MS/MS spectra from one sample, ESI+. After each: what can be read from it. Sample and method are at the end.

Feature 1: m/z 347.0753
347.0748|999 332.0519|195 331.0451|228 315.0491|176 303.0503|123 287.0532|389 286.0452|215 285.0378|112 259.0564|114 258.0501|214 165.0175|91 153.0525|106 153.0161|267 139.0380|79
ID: [M+H]+ of C17H14O8: Syringetin, COc1cc(-c2oc3cc(O)cc(O)c3c(=O)c2O)cc(OC)c1O, or an isomer much like it. Class: Flavonoids. (p = 1.00). Eluted at 4.3 min.
Peak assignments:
  139.0380: C7H7O3+
  153.0161: C7H5O4+
  153.0525: C8H9O3+
  165.0175: C8H5O4+
  259.0564: C14H11O5+ (loss of C3H4O3)
  285.0378: C15H9O6+ (loss of C2H6O2)
  287.0532: C15H11O6+ (loss of C2H4O2)
  315.0491: C16H11O7+ (loss of CH4O)
  347.0748: C17H15O8+ (precursor)
Possible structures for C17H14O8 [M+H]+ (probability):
  0.22 Syringetin, COc1cc(-c2oc3cc(O)cc(O)c3c(=O)c2O)cc(OC)c1O
  0.78 none of these

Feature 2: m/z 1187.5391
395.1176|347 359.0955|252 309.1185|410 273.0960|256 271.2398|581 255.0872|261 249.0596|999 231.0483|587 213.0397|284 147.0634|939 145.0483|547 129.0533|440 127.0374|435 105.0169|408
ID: Ion formula C55H88NaO26+; adduct and structure open. This ion alone may not settle the call. (p = 0.92). Eluted at 4.8 min.
Peak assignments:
  105.0169: C3H5O4+
  127.0374: C6H7O3+
  129.0533: C6H9O3+
  145.0483: C6H9O4+
  147.0634: C6H11O4+
  231.0483: C9H11O7+
  249.0596: C9H13O8+
  271.2398: C20H31+
  273.0960: C12H17O7+
  359.0955: C15H19O10+
  395.1176: C15H23O12+

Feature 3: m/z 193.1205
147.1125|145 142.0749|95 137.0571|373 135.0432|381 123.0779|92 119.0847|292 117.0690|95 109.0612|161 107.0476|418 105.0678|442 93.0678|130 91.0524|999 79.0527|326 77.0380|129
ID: Ion formula C12H17O2+; adduct and structure open. (p = 1.00). Eluted at 5.9 min.
Peak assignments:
  77.0380: C6H5+
  79.0527: C6H7+
  91.0524: C7H7+
  93.0678: C7H9+
  105.0678: C8H9+ (loss of C4H8O2)
  107.0476: C7H7O+ (loss of C5H10O)
  117.0690: C9H9+ (loss of C3H8O2)
  119.0847: C9H11+ (loss of C3H6O2)
  123.0779: C8H11O+ (loss of C4H6O)
  135.0432: C8H7O2+ (loss of C4H10)
  137.0571: C8H9O2+ (loss of C4H8)

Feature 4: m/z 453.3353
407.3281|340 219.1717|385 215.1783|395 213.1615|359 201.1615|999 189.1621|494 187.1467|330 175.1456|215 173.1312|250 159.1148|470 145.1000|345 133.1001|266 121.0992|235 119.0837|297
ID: Ion formula C30H45O3+; adduct and structure open. Class: Prenol lipids. (p = 1.00). Eluted at 6.1 min.
Peak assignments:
  119.0837: C9H11+
  121.0992: C9H13+
  133.1001: C10H13+
  145.1000: C11H13+
  159.1148: C12H15+
  173.1312: C13H17+
  175.1456: C13H19+
  187.1467: C14H19+
  189.1621: C14H21+
  201.1615: C15H21+
  213.1615: C16H21+
  215.1783: C16H23+
  219.1717: C15H23O+
  407.3281: C29H43O+ (loss of CH2O2)

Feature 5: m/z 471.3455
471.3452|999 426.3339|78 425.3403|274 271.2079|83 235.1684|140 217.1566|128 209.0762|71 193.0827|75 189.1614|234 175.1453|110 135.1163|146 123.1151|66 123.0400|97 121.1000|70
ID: Ion formula C30H47O4+; adduct and structure open. (p = 1.00). Eluted at 7.1 min.
Peak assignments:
  121.1000: C9H13+
  123.1151: C9H15+
  135.1163: C10H15+
  175.1453: C13H19+
  189.1614: C14H21+
  193.0827: C11H13O3+
  217.1566: C15H21O+
  235.1684: C15H23O2+
  425.3403: C29H45O2+ (loss of CH2O2)
  471.3452: C30H47O4+ (precursor)

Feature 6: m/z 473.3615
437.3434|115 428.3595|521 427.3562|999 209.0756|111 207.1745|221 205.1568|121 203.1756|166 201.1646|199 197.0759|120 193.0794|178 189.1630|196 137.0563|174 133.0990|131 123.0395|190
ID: Ion formula C30H49O4+; adduct and structure open. Class: Prenol lipids. (p = 1.00). Eluted at 7.6 min.
Peak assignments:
  133.0990: C10H13+
  189.1630: C14H21+
  203.1756: C15H23+
  205.1568: C14H21O+
  427.3562: C29H47O2+ (loss of CH2O2)
Possible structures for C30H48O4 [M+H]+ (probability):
  0.11 Hederagenin, CC1(C)CCC2(C(=O)O)CCC3(C)C(=CCC4C5(C)CCC(O)C(C)(CO)C5CCC43C)C2C1
  0.07 Pomolic acid, CC1CCC2(C(=O)O)CCC3(C)C(=CCC4C5(C)CCC(O)C(C)(C)C5CCC43C)C2C1(C)O
  0.82 none of these

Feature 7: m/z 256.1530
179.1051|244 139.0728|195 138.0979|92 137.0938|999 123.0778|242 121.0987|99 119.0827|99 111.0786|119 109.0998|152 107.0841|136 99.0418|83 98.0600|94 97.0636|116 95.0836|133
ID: Ion formula C13H22NO4+; adduct and structure open. (p = 0.97). Eluted at 10.9 min.
Peak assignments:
  95.0836: C7H11+
  97.0636: C6H9O+
  98.0600: C5H8NO+
  99.0418: C5H7O2+
  107.0841: C8H11+
  109.0998: C8H13+
  111.0786: C7H11O+
  121.0987: C9H13+
  123.0778: C8H11O+
  137.0938: C9H13O+
  139.0728: C8H11O2+
  179.1051: C11H15O2+ (loss of C2H7NO2)

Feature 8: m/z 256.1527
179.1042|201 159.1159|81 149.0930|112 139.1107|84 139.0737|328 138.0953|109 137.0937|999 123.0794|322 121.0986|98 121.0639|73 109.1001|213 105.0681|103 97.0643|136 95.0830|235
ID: Ion formula C13H22NO4+; adduct and structure open. (p = 0.97). Eluted at 11.9 min.
Peak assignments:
  97.0643: C6H9O+
  105.0681: C8H9+
  109.1001: C8H13+
  121.0639: C8H9O+
  121.0986: C9H13+
  123.0794: C8H11O+
  137.0937: C9H13O+
  139.0737: C8H11O2+
  139.1107: C9H15O+
  159.1159: C12H15+ (loss of CH7NO4)
  179.1042: C11H15O2+ (loss of C2H7NO2)

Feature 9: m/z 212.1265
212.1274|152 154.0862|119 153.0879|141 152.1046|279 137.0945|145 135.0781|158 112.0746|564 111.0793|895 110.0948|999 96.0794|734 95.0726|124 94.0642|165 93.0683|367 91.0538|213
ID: Ion formula C11H18NO3+; adduct and structure open. (p = 0.99). Eluted at 13.1 min.
Peak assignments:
  91.0538: C7H7+
  93.0683: C7H9+
  94.0642: C6H8N+
  96.0794: C6H10N+
  110.0948: C7H12N+
  111.0793: C7H11O+
  112.0746: C6H10NO+
  135.0781: C9H11O+ (loss of C2H7NO2)
  137.0945: C9H13O+ (loss of C2H5NO2)
  152.1046: C9H14NO+ (loss of C2H4O2)
  212.1274: C11H18NO3+ (precursor)

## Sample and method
Source given for the study: food metagenome
Instrument: maXis
Preparation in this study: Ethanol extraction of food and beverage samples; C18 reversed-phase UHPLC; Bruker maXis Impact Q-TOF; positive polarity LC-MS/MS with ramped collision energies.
Material: food and beverage
Method: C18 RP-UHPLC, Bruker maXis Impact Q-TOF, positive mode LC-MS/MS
Extract: ethanol
Project: Global Foodomics dataset 3500
